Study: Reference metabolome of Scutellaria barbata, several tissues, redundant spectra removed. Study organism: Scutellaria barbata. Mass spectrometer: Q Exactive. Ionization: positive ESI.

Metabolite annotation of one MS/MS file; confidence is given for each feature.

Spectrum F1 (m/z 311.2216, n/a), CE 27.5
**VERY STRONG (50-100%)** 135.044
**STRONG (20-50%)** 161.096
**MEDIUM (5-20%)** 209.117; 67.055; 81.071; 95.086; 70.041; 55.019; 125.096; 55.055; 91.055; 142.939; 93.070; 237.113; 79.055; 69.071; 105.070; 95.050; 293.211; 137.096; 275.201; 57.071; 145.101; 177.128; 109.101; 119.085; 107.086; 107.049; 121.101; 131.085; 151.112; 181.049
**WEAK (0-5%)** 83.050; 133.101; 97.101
Composition C18H31O4+; not identified further.
Annotated peaks: 55.019 C3H3O+; 55.055 C4H7+; 57.071 C4H9+; 67.055 C5H7+; 69.071 C5H9+; 79.055 C6H7+; 81.071 C6H9+; 83.050 C5H7O+; 91.055 C7H7+; 93.070 C7H9+; 95.050 C6H7O+; 95.086 C7H11+; 97.101 C7H13+; 105.070 C8H9+; 107.049 C7H7O+; 107.086 C8H11+; 109.101 C8H13+; 119.085 C9H11+ (loss of C9H20O4); 121.101 C9H13+ (loss of C9H18O4); 125.096 C8H13O+ (loss of C10H18O3); 131.085 C10H11+ (loss of C8H20O4); 133.101 C10H13+ (loss of C8H18O4); 135.044 C8H7O2+ (loss of C10H24O2); 137.096 C9H13O+ (loss of C9H18O3); 145.101 C11H13+ (loss of C7H18O4); 151.112 C10H15O+ (loss of C8H16O3); 161.096 C11H13O+ (loss of C7H18O3); 177.128 C12H17O+ (loss of C6H14O3); 209.117 C12H17O3+ (loss of C6H14O); 275.201 C18H27O2+ (loss of 2 H2O); 293.211 C18H29O3+ (loss of H2O)

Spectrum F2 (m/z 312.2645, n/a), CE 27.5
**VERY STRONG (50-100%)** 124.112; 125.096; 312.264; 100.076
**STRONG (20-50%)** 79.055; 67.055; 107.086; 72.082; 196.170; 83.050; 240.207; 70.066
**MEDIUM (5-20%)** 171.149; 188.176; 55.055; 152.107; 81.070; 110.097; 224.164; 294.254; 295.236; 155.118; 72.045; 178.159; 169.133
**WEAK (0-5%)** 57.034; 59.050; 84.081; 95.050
Ion formula probably C17H34N3O2+.
Annotated peaks: 55.055 C4H7+; 57.034 C3H5O+; 59.050 C3H7O+; 67.055 C5H7+; 70.066 C4H8N+; 72.045 C3H6NO+; 72.082 C4H10N+; 79.055 C6H7+; 81.070 C6H9+; 83.050 C5H7O+; 84.081 C5H10N+; 95.050 C6H7O+; 100.076 C5H10NO+; 107.086 C8H11+; 110.097 C7H12N+; 124.112 C8H14N+ (loss of C9H20N2O2); 125.096 C8H13O+ (loss of C9H21N3O); 152.107 C9H14NO+ (loss of C8H20N2O); 155.118 C8H15N2O+ (loss of C9H19NO); 169.133 C9H17N2O+ (loss of C8H17NO); 171.149 C9H19N2O+ (loss of C8H15NO); 178.159 C12H20N+ (loss of C5H14N2O2); 188.176 C9H22N3O+ (loss of C8H12O); 196.170 C12H22NO+ (loss of C5H12N2O); 224.164 C13H22NO2+ (loss of C4H12N2); 240.207 C13H26N3O+ (loss of C4H8O); 294.254 C17H32N3O+ (loss of H2O); 312.264 precursor

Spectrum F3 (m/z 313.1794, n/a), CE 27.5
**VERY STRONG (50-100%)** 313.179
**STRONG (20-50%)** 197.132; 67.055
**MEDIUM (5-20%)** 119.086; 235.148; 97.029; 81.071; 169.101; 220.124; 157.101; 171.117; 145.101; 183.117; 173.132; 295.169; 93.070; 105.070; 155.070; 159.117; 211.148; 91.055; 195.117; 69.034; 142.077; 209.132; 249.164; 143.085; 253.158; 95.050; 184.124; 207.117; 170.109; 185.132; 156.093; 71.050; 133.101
Composition C20H25O3+; not identified further.
Annotated peaks: 67.055 C5H7+; 69.034 C4H5O+; 71.050 C4H7O+; 81.071 C6H9+; 91.055 C7H7+; 93.070 C7H9+; 95.050 C6H7O+; 97.029 C5H5O2+; 105.070 C8H9+; 119.086 C9H11+ (loss of C11H14O3); 133.101 C10H13+ (loss of C10H12O3); 142.077 C11H10+•; 143.085 C11H11+ (loss of C9H14O3); 145.101 C11H13+ (loss of C9H12O3); 155.070 C8H11O3+ (loss of C12H14); 156.093 C12H12+•; 157.101 C12H13+ (loss of C8H12O3); 159.117 C12H15+ (loss of C8H10O3); 169.101 C13H13+ (loss of C7H12O3); 170.109 C13H14+•; 171.117 C13H15+ (loss of C7H10O3); 173.132 C13H17+ (loss of C7H8O3); 183.117 C14H15+ (loss of C6H10O3); 184.124 C14H16+•; 185.132 C14H17+ (loss of C6H8O3); 195.117 C15H15+ (loss of C5H10O3); 197.132 C15H17+ (loss of C5H8O3); 207.117 C16H15+ (loss of C4H10O3); 209.132 C16H17+ (loss of C4H8O3); 211.148 C16H19+ (loss of C4H6O3); 220.124 C17H16+•; 235.148 C18H19+ (loss of C2H6O3); 249.164 C19H21+ (loss of CH2O2 + H2O); 253.158 C18H21O+ (loss of C2H4O2); 295.169 C20H23O2+ (loss of H2O); 313.179 precursor

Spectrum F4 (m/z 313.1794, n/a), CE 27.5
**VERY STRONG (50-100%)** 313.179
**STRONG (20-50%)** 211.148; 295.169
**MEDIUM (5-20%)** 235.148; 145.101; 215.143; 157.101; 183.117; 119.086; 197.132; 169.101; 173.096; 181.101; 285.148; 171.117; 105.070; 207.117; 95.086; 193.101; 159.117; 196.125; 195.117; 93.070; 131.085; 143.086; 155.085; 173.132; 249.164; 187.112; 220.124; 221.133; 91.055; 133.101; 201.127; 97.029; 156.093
Composition C20H25O3+; not identified further.
Annotated peaks: 91.055 C7H7+; 93.070 C7H9+; 95.086 C7H11+; 97.029 C5H5O2+; 105.070 C8H9+; 119.086 C9H11+ (loss of C11H14O3); 131.085 C10H11+ (loss of C10H14O3); 133.101 C10H13+ (loss of C10H12O3); 143.086 C11H11+ (loss of C9H14O3); 145.101 C11H13+ (loss of C9H12O3); 155.085 C12H11+ (loss of C8H14O3); 156.093 C12H12+•; 157.101 C12H13+ (loss of C8H12O3); 159.117 C12H15+ (loss of C8H10O3); 169.101 C13H13+ (loss of C7H12O3); 171.117 C13H15+ (loss of C7H10O3); 173.096 C12H13O+ (loss of C8H12O2); 173.132 C13H17+ (loss of C7H8O3); 181.101 C14H13+ (loss of C6H12O3); 183.117 C14H15+ (loss of C6H10O3); 187.112 C13H15O+ (loss of C7H10O2); 193.101 C15H13+ (loss of C5H12O3); 195.117 C15H15+ (loss of C5H10O3); 196.125 C15H16+•; 197.132 C15H17+ (loss of C5H8O3); 201.127 C14H17O+ (loss of C6H8O2); 207.117 C16H15+ (loss of C4H10O3); 211.148 C16H19+ (loss of C4H6O3); 215.143 C15H19O+ (loss of C5H6O2); 220.124 C17H16+•; 221.133 C17H17+ (loss of C3H8O3); 235.148 C18H19+ (loss of C2H6O3); 249.164 C19H21+ (loss of CH2O2 + H2O); 285.148 C18H21O3+ (loss of C2H4); 295.169 C20H23O2+ (loss of H2O); 313.179 precursor

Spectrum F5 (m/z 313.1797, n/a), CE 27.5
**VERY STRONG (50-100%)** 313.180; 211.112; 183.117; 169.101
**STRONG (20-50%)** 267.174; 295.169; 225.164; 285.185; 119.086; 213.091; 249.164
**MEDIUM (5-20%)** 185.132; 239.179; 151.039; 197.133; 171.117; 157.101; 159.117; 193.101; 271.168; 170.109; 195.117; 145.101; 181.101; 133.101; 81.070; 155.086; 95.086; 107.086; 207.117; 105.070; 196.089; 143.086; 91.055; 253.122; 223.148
Composition C20H25O3+; not identified further.
Annotated peaks: 81.070 C6H9+; 91.055 C7H7+; 95.086 C7H11+; 105.070 C8H9+; 107.086 C8H11+; 119.086 C9H11+ (loss of C11H14O3); 133.101 C10H13+ (loss of C10H12O3); 143.086 C11H11+ (loss of C9H14O3); 145.101 C11H13+ (loss of C9H12O3); 151.039 C8H7O3+ (loss of C12H18); 155.086 C12H11+ (loss of C8H14O3); 157.101 C12H13+ (loss of C8H12O3); 159.117 C12H15+ (loss of C8H10O3); 169.101 C13H13+ (loss of C7H12O3); 170.109 C13H14+•; 171.117 C13H15+ (loss of C7H10O3); 181.101 C14H13+ (loss of C6H12O3); 183.117 C14H15+ (loss of C6H10O3); 185.132 C14H17+ (loss of C6H8O3); 193.101 C15H13+ (loss of C5H12O3); 195.117 C15H15+ (loss of C5H10O3); 196.089 C14H12O+•; 197.133 C15H17+ (loss of C5H8O3); 207.117 C16H15+ (loss of C4H10O3); 211.112 C15H15O+ (loss of C5H10O2); 213.091 C14H13O2+ (loss of C6H12O); 223.148 C17H19+ (loss of C3H6O3); 225.164 C17H21+ (loss of C3H4O3); 239.179 C18H23+ (loss of C2H2O3); 249.164 C19H21+ (loss of CH2O2 + H2O); 253.122 C17H17O2+ (loss of C3H8O); 267.174 C19H23O+ (loss of CH2O2); 285.185 C19H25O2+ (loss of CO); 295.169 C20H23O2+ (loss of H2O); 313.180 precursor

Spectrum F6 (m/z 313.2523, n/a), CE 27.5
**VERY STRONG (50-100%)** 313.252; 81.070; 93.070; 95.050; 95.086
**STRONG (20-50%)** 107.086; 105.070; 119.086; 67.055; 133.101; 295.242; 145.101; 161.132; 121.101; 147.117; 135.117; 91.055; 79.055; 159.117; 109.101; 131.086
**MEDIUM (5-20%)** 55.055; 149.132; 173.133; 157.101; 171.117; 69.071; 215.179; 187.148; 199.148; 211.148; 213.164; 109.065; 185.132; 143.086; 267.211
Composition C22H33O+; not identified further. Likely class: Steroids and steroid derivatives.
Annotated peaks: 55.055 C4H7+; 67.055 C5H7+; 69.071 C5H9+; 79.055 C6H7+; 81.070 C6H9+; 91.055 C7H7+; 93.070 C7H9+; 95.050 C6H7O+; 95.086 C7H11+; 105.070 C8H9+; 107.086 C8H11+; 109.065 C7H9O+; 109.101 C8H13+; 119.086 C9H11+ (loss of C13H22O); 121.101 C9H13+ (loss of C13H20O); 131.086 C10H11+ (loss of C12H22O); 133.101 C10H13+ (loss of C12H20O); 135.117 C10H15+ (loss of C12H18O); 143.086 C11H11+ (loss of C11H22O); 145.101 C11H13+ (loss of C11H20O); 147.117 C11H15+ (loss of C11H18O); 149.132 C11H17+ (loss of C11H16O); 157.101 C12H13+ (loss of C10H20O); 159.117 C12H15+ (loss of C10H18O); 161.132 C12H17+ (loss of C10H16O); 171.117 C13H15+ (loss of C9H18O); 173.133 C13H17+ (loss of C9H16O); 185.132 C14H17+ (loss of C8H16O); 187.148 C14H19+ (loss of C8H14O); 199.148 C15H19+ (loss of C7H14O); 211.148 C16H19+ (loss of C6H14O); 213.164 C16H21+ (loss of C6H12O); 215.179 C16H23+ (loss of C6H10O); 267.211 C20H27+ (loss of C2H6O); 295.242 C22H31+ (loss of H2O); 313.252 precursor

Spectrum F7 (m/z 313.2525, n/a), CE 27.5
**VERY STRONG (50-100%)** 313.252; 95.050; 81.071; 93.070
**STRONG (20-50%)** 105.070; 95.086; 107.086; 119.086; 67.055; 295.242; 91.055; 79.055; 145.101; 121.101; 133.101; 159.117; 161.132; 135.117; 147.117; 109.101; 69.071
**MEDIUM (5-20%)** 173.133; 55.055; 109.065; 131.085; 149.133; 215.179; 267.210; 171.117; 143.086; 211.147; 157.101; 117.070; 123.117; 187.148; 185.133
Composition C22H33O+; not identified further. Likely class: Steroids and steroid derivatives.
Annotated peaks: 55.055 C4H7+; 67.055 C5H7+; 69.071 C5H9+; 79.055 C6H7+; 81.071 C6H9+; 91.055 C7H7+; 93.070 C7H9+; 95.050 C6H7O+; 95.086 C7H11+; 105.070 C8H9+; 107.086 C8H11+; 109.065 C7H9O+; 109.101 C8H13+; 117.070 C9H9+ (loss of C13H24O); 119.086 C9H11+ (loss of C13H22O); 121.101 C9H13+ (loss of C13H20O); 123.117 C9H15+ (loss of C13H18O); 131.085 C10H11+ (loss of C12H22O); 133.101 C10H13+ (loss of C12H20O); 135.117 C10H15+ (loss of C12H18O); 143.086 C11H11+ (loss of C11H22O); 145.101 C11H13+ (loss of C11H20O); 147.117 C11H15+ (loss of C11H18O); 149.133 C11H17+ (loss of C11H16O); 157.101 C12H13+ (loss of C10H20O); 159.117 C12H15+ (loss of C10H18O); 161.132 C12H17+ (loss of C10H16O); 171.117 C13H15+ (loss of C9H18O); 173.133 C13H17+ (loss of C9H16O); 185.133 C14H17+ (loss of C8H16O); 187.148 C14H19+ (loss of C8H14O); 215.179 C16H23+ (loss of C6H10O); 267.210 C20H27+ (loss of C2H6O); 295.242 C22H31+ (loss of H2O); 313.252 precursor

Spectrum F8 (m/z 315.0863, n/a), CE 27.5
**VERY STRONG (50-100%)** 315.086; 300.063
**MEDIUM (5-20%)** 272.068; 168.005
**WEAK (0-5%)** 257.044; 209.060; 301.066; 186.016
Level 2: Pectolinarigenin | C17H14O6 | [M+H]+ | COc1ccc(-c2cc(=O)c3c(O)c(OC)c(O)cc3o2)cc1 The isomer Irisolidone (COc1ccc(-c2coc3cc(O)c(OC)c(O)c3c2=O)cc1) fits about as well. (Flavonoids).
Annotated peaks: 257.044 C14H9O5+ (loss of C3H6O); 300.063 C16H12O6+•; 315.086 precursor
